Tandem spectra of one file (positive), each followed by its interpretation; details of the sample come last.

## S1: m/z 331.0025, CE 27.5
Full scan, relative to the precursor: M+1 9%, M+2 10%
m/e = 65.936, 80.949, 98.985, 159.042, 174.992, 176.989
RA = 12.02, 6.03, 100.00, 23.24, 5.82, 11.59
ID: Unassigned. Retention time: 12.5 min.

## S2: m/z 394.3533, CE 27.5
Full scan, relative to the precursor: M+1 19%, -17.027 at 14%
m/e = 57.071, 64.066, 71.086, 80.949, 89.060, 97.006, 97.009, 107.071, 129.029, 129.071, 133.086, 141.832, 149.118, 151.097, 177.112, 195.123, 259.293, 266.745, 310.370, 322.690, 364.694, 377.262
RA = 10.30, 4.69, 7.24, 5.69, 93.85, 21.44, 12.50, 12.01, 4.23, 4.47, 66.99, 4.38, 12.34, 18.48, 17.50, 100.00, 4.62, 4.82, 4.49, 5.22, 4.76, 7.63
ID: Likely formula C21H44O5 ([M+NH4]+, ion C21H48NO5+). Likely class: Organooxygen compounds. Estimated probability 0.95. Retention time: 12.5 min.
Fragment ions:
- 195.123: C8H19O5+
- 151.097: C6H15O4+
- 149.118: C7H17O3+
- 107.071: C4H11O3+
- 71.086: C5H11+
- 57.071: C4H9+
Possible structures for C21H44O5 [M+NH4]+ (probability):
- 2-[2-[2-(2-tridecoxyethoxy)ethoxy]ethoxy]ethanol, CCCCCCCCCCCCCOCCOCCOCCOCCO 0.13
- 2-[2-[2-(2-tridecan-7-yloxyethoxy)ethoxy]ethoxy]ethanol, CCCCCCC(CCCCCC)OCCOCCOCCOCCO 0.06
- CCCCCCCCCCCC(C)OCCOCCOCCOCCO (in silico) 0.04
- something else 0.77

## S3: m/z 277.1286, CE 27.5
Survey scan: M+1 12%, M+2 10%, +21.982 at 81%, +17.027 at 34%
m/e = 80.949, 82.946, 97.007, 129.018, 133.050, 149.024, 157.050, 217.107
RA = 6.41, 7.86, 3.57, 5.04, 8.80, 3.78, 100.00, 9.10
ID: [M+H]+ of Triethyl citrate (C12H20O7); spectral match. CCOC(=O)CC(O)(CC(=O)OCC)C(=O)OCC. Retention time: 12.5 min.
Fragment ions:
- 157.050: C7H9O4+
- 133.050: C5H9O4+
- 129.018: C5H5O4+

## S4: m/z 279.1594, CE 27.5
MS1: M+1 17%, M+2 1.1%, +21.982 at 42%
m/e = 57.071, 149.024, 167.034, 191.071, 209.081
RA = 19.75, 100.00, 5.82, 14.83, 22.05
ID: Likely formula C16H22O4 ([M+H]+, ion C16H23O4+). Estimated probability 0.96. Retention time: 12.5 min.
Fragment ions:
- 209.081: C11H13O4+ (loss of C5H10)
- 191.071: C11H11O3+ (loss of C5H12O)
- 167.034: C8H7O4+
- 149.024: C8H5O3+
- 57.071: C4H9+
Possible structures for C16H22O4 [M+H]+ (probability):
- 2-O-pentan-2-yl 1-O-propyl benzene-1,2-dicarboxylate, CCCOC(=O)c1ccccc1C(=O)OC(C)CCC 0.06
- Dibutyl phthalate, CCCCOC(=O)c1ccccc1C(=O)OCCCC 0.04
- Diisobutyl phthalate, CC(C)COC(=O)c1ccccc1C(=O)OCC(C)C 0.03
- something else 0.87

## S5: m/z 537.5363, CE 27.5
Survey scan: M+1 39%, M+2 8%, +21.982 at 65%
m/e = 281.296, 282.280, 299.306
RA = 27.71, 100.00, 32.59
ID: Ion formula C34H69N2O2+; adduct and structure open. Estimated probability 1.00. Retention time: 12.5 min.
Fragment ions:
- 299.306: C18H39N2O+
- 282.280: C18H36NO+
- 281.296: C18H37N2+

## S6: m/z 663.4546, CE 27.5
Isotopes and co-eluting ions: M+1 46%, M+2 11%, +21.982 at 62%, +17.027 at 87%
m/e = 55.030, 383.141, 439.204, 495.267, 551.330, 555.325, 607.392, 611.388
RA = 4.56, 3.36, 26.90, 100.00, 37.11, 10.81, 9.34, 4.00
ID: [M+H]+, C42H63O4P, C(C)(C)(C)c1cc(C(C)(C)C)ccc1OP(=O)(Oc1ccc(C(C)(C)C)cc1C(C)(C)C)Oc1ccc(C(C)(C)C)cc1C(C)(C)C, Tris(2,4-di-tert-butylphenyl)phosphate [level 2]. Retention time: 12.5 min.
Fragment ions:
- 607.392: C38H56O4P+ (loss of C4H8)
- 551.330: C34H48O4P+
- 495.267: C30H40O4P+
- 439.204: C26H32O4P+
- 383.141: C22H24O4P+

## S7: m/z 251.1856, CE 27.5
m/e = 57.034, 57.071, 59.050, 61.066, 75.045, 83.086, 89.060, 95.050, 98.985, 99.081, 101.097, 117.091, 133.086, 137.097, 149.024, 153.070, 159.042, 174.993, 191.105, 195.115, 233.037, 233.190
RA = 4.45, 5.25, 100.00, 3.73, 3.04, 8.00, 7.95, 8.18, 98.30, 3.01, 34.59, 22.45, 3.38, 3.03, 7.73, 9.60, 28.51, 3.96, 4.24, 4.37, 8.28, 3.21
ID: Likely formula C12H26O5 ([M+H]+, ion C12H27O5+). Likely class: Organooxygen compounds. Estimated probability 0.98. Retention time: 12.5 min.
Fragment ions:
- 117.091: C6H13O2+
- 101.097: C6H13O+
- 95.050: C6H7O+
- 89.060: C4H9O2+
- 83.086: C6H11+
- 59.050: C3H7O+
- 57.071: C4H9+
- 57.034: C3H5O+
Possible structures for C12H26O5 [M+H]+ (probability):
- Tetrapropylene glycol, CC(O)COC(C)COC(C)COC(C)CO 0.31
- 1-[2-[2-(2-hydroxypropoxy)propoxy]propoxy]propan-2-ol, CC(O)COCC(C)OCC(C)OCC(C)O 0.06
- 3-[3-[3-(3-hydroxypropoxy)propoxy]propoxy]propan-1-ol, OCCCOCCCOCCCOCCCO 0.05
- CC(O)COC(C)COCC(C)OCC(C)O 0.03
- something else 0.55

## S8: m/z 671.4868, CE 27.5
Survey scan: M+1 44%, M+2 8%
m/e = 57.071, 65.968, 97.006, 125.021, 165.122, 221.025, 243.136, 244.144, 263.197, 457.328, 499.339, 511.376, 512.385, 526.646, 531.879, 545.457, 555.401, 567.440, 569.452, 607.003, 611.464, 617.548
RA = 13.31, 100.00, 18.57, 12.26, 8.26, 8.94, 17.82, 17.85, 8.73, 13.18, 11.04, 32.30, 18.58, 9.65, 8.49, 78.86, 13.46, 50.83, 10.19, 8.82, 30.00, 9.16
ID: No annotation. Retention time: 12.5 min.

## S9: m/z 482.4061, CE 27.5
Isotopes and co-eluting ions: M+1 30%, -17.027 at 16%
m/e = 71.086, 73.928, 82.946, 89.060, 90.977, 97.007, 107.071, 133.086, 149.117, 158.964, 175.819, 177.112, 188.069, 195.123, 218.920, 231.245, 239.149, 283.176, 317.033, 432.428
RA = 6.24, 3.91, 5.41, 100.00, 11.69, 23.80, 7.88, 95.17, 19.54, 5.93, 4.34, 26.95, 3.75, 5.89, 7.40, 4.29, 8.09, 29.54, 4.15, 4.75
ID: Likely formula C25H52O7 ([M+NH4]+, ion C25H56NO7+). Likely class: Organooxygen compounds. Estimated probability 0.90. Retention time: 12.5 min.
Fragment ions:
- 283.176: C12H27O7+
- 239.149: C10H23O6+
- 195.123: C8H19O5+
- 149.117: C7H17O3+
- 107.071: C4H11O3+
- 71.086: C5H11+
Possible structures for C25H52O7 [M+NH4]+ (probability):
- CCCCCCCCCCCCCOCCOCCOCCOCCOCCOCCO 0.27
- CCCCCCCCCCCC(C)OCCOCCOCCOCCOCCOCCO (in silico) 0.08
- something else 0.65

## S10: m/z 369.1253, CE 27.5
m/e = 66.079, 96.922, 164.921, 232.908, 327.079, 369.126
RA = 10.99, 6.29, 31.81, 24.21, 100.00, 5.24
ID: Likely formula C21H21O4P ([M+H]+, ion C21H22O4P+). Estimated probability 0.96. Retention time: 12.6 min.
Fragment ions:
- 369.126: precursor
- 327.079: C18H16O4P+ (loss of C3H6)
Possible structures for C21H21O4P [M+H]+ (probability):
- 2-Isopropylphenyl diphenyl phosphate, CC(C)c1ccccc1OP(=O)(Oc1ccccc1)Oc1ccccc1 0.24
- diphenyl (4-propan-2-ylphenyl) phosphate, CC(C)c1ccc(OP(=O)(Oc2ccccc2)Oc2ccccc2)cc1 0.07
- something else 0.69

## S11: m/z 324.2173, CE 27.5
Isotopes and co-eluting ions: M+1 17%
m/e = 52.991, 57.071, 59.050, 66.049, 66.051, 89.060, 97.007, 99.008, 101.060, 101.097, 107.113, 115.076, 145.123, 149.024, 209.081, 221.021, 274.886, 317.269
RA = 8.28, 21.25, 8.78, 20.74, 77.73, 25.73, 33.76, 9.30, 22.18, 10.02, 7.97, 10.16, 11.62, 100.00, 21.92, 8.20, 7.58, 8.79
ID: Ion formula C18H30NO4+; adduct and structure open. Estimated probability 0.94. Retention time: 12.6 min.
Fragment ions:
- 209.081: C11H13O4+
- 149.024: C8H5O3+
- 145.123: C8H17O2+
- 115.076: C6H11O2+
- 101.097: C6H13O+
- 101.060: C5H9O2+
- 99.008: C4H3O3+
- 59.050: C3H7O+
- 57.071: C4H9+
Possible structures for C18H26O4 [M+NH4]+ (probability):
- 2-O-heptyl 1-O-propyl benzene-1,2-dicarboxylate, CCCCCCCOC(=O)c1ccccc1C(=O)OCCC 0.13
- 2-O-heptan-2-yl 1-O-propyl benzene-1,2-dicarboxylate, CCCCCC(C)OC(=O)c1ccccc1C(=O)OCCC 0.04
- 4-O-heptyl 1-O-propyl benzene-1,4-dicarboxylate, CCCCCCCOC(=O)c1ccc(C(=O)OCCC)cc1 0.03
- something else 0.80

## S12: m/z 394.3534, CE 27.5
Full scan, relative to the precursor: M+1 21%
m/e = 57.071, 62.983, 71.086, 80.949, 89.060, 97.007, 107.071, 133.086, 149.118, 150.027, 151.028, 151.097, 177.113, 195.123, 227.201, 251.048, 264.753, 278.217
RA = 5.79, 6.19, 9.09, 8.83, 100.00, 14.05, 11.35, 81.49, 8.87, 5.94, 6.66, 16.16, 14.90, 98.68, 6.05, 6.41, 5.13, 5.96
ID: Likely formula C21H44O5 ([M+NH4]+, ion C21H48NO5+). Estimated probability 0.96. Retention time: 12.6 min.
Fragment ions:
- 195.123: C8H19O5+
- 151.097: C6H15O4+
- 149.118: C7H17O3+
- 107.071: C4H11O3+
- 71.086: C5H11+
- 57.071: C4H9+
Possible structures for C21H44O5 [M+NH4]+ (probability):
- 2-[2-[2-(2-tridecoxyethoxy)ethoxy]ethoxy]ethanol, CCCCCCCCCCCCCOCCOCCOCCOCCO 0.13
- 2-[2-[2-(2-tridecan-7-yloxyethoxy)ethoxy]ethoxy]ethanol, CCCCCCC(CCCCCC)OCCOCCOCCOCCO 0.06
- CCCCCCCCCCCC(C)OCCOCCOCCOCCO (in silico) 0.04
- something else 0.77

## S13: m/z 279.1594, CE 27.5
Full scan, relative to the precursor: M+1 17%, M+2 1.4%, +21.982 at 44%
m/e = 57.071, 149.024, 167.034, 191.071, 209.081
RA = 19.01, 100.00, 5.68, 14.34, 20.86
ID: Likely formula C16H22O4 ([M+H]+, ion C16H23O4+). Likely class: Benzene and substituted derivatives. Estimated probability 0.96. Retention time: 12.7 min.
Fragment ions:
- 209.081: C11H13O4+ (loss of C5H10)
- 191.071: C11H11O3+ (loss of C5H12O)
- 167.034: C8H7O4+
- 149.024: C8H5O3+
- 57.071: C4H9+
Possible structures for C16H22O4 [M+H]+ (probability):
- 2-O-pentan-2-yl 1-O-propyl benzene-1,2-dicarboxylate, CCCOC(=O)c1ccccc1C(=O)OC(C)CCC 0.06
- Dibutyl phthalate, CCCCOC(=O)c1ccccc1C(=O)OCCCC 0.04
- Diisobutyl phthalate, CC(C)COC(=O)c1ccccc1C(=O)OCC(C)C 0.03
- something else 0.87

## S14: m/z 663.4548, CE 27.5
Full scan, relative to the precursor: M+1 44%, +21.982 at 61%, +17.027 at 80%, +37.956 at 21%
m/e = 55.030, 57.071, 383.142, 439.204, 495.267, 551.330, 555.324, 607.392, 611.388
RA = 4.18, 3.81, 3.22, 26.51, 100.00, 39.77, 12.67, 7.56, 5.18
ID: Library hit: Tris(2,4-di-tert-butylphenyl)phosphate; C42H63O4P; [M+H]+; CC(C)(C)c1ccc(OP(=O)(Oc2ccc(C(C)(C)C)cc2C(C)(C)C)Oc2ccc(C(C)(C)C)cc2C(C)(C)C)c(C(C)(C)C)c1. Retention time: 12.7 min.
Fragment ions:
- 607.392: C38H56O4P+ (loss of C4H8)
- 551.330: C34H48O4P+
- 495.267: C30H40O4P+
- 439.204: C26H32O4P+
- 383.142: C22H24O4P+

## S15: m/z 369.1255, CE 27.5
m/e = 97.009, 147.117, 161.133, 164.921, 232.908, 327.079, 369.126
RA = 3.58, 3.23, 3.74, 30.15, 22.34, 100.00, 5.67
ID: Likely formula C21H21O4P ([M+H]+, ion C21H22O4P+). Likely class: Organic phosphoric acids and derivatives. Estimated probability 0.96. Retention time: 12.7 min.
Fragment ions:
- 369.126: precursor
- 327.079: C18H16O4P+ (loss of C3H6)
Possible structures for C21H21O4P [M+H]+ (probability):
- 2-Isopropylphenyl diphenyl phosphate, CC(C)c1ccccc1OP(=O)(Oc1ccccc1)Oc1ccccc1 0.24
- diphenyl (4-propan-2-ylphenyl) phosphate, CC(C)c1ccc(OP(=O)(Oc2ccccc2)Oc2ccccc2)cc1 0.07
- something else 0.69

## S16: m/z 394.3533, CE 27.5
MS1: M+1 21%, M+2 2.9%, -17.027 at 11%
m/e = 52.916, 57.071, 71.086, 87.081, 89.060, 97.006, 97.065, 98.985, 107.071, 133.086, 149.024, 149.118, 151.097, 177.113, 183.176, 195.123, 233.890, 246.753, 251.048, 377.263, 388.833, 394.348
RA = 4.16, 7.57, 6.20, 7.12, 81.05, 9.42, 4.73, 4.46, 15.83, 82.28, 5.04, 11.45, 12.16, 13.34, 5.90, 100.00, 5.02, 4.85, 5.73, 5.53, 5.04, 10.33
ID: Likely formula C21H44O5 ([M+NH4]+, ion C21H48NO5+). Estimated probability 0.96. Retention time: 12.8 min.
Fragment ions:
- 195.123: C8H19O5+
- 151.097: C6H15O4+
- 149.118: C7H17O3+
- 107.071: C4H11O3+
- 97.065: C6H9O+
- 87.081: C5H11O+
- 71.086: C5H11+
- 57.071: C4H9+
Possible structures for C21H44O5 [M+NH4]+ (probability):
- 2-[2-[2-(2-tridecoxyethoxy)ethoxy]ethoxy]ethanol, CCCCCCCCCCCCCOCCOCCOCCOCCO 0.13
- 2-[2-[2-(2-tridecan-7-yloxyethoxy)ethoxy]ethoxy]ethanol, CCCCCCC(CCCCCC)OCCOCCOCCOCCO 0.06
- CCCCCCCCCCCC(C)OCCOCCOCCOCCO (in silico) 0.04
- something else 0.77

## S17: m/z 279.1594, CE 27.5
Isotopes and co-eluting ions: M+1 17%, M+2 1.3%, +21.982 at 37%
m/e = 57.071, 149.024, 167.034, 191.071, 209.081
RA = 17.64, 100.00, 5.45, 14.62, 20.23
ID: Likely formula C16H22O4 ([M+H]+, ion C16H23O4+). Estimated probability 0.96. Retention time: 12.8 min.
Fragment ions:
- 209.081: C11H13O4+ (loss of C5H10)
- 191.071: C11H11O3+ (loss of C5H12O)
- 167.034: C8H7O4+
- 149.024: C8H5O3+
- 57.071: C4H9+
Possible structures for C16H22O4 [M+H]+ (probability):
- 2-O-pentan-2-yl 1-O-propyl benzene-1,2-dicarboxylate, CCCOC(=O)c1ccccc1C(=O)OC(C)CCC 0.06
- Dibutyl phthalate, CCCCOC(=O)c1ccccc1C(=O)OCCCC 0.04
- Diisobutyl phthalate, CC(C)COC(=O)c1ccccc1C(=O)OCC(C)C 0.03
- something else 0.87

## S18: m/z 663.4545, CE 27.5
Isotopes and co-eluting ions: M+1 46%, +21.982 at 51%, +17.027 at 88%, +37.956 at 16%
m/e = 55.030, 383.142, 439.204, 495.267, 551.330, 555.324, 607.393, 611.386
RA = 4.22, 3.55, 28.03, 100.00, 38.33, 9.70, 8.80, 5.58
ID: Level 2: Tris(2,4-di-tert-butylphenyl)phosphate | C42H63O4P | [M+H]+ | CC(C)(C)c1ccc(OP(=O)(Oc2ccc(C(C)(C)C)cc2C(C)(C)C)Oc2ccc(C(C)(C)C)cc2C(C)(C)C)c(C(C)(C)C)c1. Retention time: 12.8 min.
Fragment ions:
- 607.393: C38H56O4P+ (loss of C4H8)
- 551.330: C34H48O4P+
- 495.267: C30H40O4P+
- 439.204: C26H32O4P+
- 383.142: C22H24O4P+

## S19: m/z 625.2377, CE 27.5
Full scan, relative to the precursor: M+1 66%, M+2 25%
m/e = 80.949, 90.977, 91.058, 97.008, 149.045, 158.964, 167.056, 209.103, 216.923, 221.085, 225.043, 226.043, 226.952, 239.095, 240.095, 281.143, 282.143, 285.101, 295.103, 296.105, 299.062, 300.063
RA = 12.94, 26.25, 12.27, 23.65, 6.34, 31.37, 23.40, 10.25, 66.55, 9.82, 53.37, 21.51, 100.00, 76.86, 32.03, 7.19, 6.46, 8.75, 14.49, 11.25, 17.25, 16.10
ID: Not annotated. Retention time: 12.9 min.

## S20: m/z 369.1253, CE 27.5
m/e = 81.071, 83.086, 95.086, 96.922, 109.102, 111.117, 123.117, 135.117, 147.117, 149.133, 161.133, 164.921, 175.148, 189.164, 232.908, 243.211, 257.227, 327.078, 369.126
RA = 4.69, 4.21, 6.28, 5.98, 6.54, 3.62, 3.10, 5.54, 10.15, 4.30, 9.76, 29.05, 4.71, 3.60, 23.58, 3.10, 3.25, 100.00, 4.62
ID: Likely formula C21H21O4P ([M+H]+, ion C21H22O4P+). Likely class: Organic phosphoric acids and derivatives. Estimated probability 0.90. Retention time: 12.9 min.
Fragment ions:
- 369.126: precursor
- 327.078: C18H16O4P+ (loss of C3H6)
- 161.133: C12H17+
- 149.133: C11H17+
- 147.117: C11H15+
- 135.117: C10H15+
- 109.102: C8H13+
- 95.086: C7H11+
- 83.086: C6H11+
- 81.071: C6H9+
Possible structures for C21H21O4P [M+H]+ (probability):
- 2-Isopropylphenyl diphenyl phosphate, CC(C)c1ccccc1OP(=O)(Oc1ccccc1)Oc1ccccc1 0.24
- diphenyl (4-propan-2-ylphenyl) phosphate, CC(C)c1ccc(OP(=O)(Oc2ccccc2)Oc2ccccc2)cc1 0.07
- something else 0.69

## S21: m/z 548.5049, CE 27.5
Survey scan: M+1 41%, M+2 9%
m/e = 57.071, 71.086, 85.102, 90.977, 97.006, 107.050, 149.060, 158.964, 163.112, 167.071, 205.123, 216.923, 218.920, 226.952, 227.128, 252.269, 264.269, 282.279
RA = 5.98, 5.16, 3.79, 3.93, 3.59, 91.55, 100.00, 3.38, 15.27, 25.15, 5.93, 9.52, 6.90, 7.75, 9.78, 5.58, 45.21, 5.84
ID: [M+H]+ of Cer 18:1;O2/17:2, C35H65NO3 (rule-based lipid annotation). Retention time: 13.0 min.
Fragment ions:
- 282.279: C18H36NO+
- 264.269: C18H34N+
- 252.269: C17H34N+
- 205.123: C13H17O2+
- 167.071: C9H11O3+
- 163.112: C11H15O+
- 149.060: C9H9O2+
- 107.050: C7H7O+
- 71.086: C5H11+
- 57.071: C4H9+

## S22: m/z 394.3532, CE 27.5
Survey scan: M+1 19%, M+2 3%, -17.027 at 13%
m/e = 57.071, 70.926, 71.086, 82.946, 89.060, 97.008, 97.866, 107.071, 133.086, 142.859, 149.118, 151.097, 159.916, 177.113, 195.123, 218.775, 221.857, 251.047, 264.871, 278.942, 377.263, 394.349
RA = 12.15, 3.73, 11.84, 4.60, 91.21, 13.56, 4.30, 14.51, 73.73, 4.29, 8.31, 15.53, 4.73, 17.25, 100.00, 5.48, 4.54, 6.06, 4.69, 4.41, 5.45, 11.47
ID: Likely formula C21H44O5 ([M+NH4]+, ion C21H48NO5+). Estimated probability 0.96. Retention time: 13.0 min.
Fragment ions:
- 394.349: precursor
- 195.123: C8H19O5+
- 151.097: C6H15O4+
- 149.118: C7H17O3+
- 107.071: C4H11O3+
- 71.086: C5H11+
- 57.071: C4H9+
Possible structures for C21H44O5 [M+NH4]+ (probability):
- 2-[2-[2-(2-tridecoxyethoxy)ethoxy]ethoxy]ethanol, CCCCCCCCCCCCCOCCOCCOCCOCCO 0.13
- 2-[2-[2-(2-tridecan-7-yloxyethoxy)ethoxy]ethoxy]ethanol, CCCCCCC(CCCCCC)OCCOCCOCCOCCO 0.06
- CCCCCCCCCCCC(C)OCCOCCOCCOCCO (in silico) 0.04
- something else 0.77

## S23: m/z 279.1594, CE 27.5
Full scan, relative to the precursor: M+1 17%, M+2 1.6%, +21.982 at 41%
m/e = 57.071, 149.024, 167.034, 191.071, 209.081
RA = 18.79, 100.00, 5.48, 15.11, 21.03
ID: Likely formula C16H22O4 ([M+H]+, ion C16H23O4+). Estimated probability 0.96. Retention time: 13.0 min.
Fragment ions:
- 209.081: C11H13O4+ (loss of C5H10)
- 191.071: C11H11O3+ (loss of C5H12O)
- 167.034: C8H7O4+
- 149.024: C8H5O3+
- 57.071: C4H9+
Possible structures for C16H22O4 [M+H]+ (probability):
- 2-O-pentan-2-yl 1-O-propyl benzene-1,2-dicarboxylate, CCCOC(=O)c1ccccc1C(=O)OC(C)CCC 0.06
- Dibutyl phthalate, CCCCOC(=O)c1ccccc1C(=O)OCCCC 0.04
- Diisobutyl phthalate, CC(C)COC(=O)c1ccccc1C(=O)OCC(C)C 0.03
- something else 0.87

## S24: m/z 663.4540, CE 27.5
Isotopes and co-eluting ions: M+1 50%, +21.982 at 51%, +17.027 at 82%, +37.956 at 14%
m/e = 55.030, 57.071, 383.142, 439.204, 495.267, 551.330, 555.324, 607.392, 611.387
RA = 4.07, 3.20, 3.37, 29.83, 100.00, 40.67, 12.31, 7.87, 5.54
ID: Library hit: Tris(2,4-di-tert-butylphenyl)phosphate; C42H63O4P; [M+H]+; CC(C)(C)c1ccc(OP(=O)(Oc2ccc(C(C)(C)C)cc2C(C)(C)C)Oc2ccc(C(C)(C)C)cc2C(C)(C)C)c(C(C)(C)C)c1. Retention time: 13.0 min.
Fragment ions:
- 607.392: C38H56O4P+ (loss of C4H8)
- 551.330: C34H48O4P+
- 495.267: C30H40O4P+
- 439.204: C26H32O4P+
- 383.142: C22H24O4P+

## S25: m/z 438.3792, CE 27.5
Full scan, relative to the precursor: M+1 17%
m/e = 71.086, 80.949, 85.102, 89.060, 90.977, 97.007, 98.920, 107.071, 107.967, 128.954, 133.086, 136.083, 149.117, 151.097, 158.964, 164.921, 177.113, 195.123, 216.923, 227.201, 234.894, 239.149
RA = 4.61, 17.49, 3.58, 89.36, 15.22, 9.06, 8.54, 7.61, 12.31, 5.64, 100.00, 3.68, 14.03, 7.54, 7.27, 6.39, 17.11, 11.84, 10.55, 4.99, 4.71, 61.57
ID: Likely formula C23H48O6 ([M+NH4]+, ion C23H52NO6+). Estimated probability 0.91. Retention time: 13.1 min.
Fragment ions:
- 239.149: C10H23O6+
- 227.201: C14H27O2+
- 195.123: C8H19O5+
- 151.097: C6H15O4+
- 149.117: C7H17O3+
- 107.071: C4H11O3+
- 71.086: C5H11+
Possible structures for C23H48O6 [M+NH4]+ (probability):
- 2-[2-[2-[2-(2-tridecoxyethoxy)ethoxy]ethoxy]ethoxy]ethanol, CCCCCCCCCCCCCOCCOCCOCCOCCOCCO 0.30
- CCCCCCCCCCCC(C)OCCOCCOCCOCCOCCO (in silico) 0.07
- something else 0.63

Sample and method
Source: Homo sapiens
Acquired on: Thermo Q Exactive Orbitrap
Method: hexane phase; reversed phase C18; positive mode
Strain: TERT-hWA
Treatment: adipogenic differentiation cocktail
Material: Adipocyte spheroids
Time: day 0
Extract: hexane phase
Dataset: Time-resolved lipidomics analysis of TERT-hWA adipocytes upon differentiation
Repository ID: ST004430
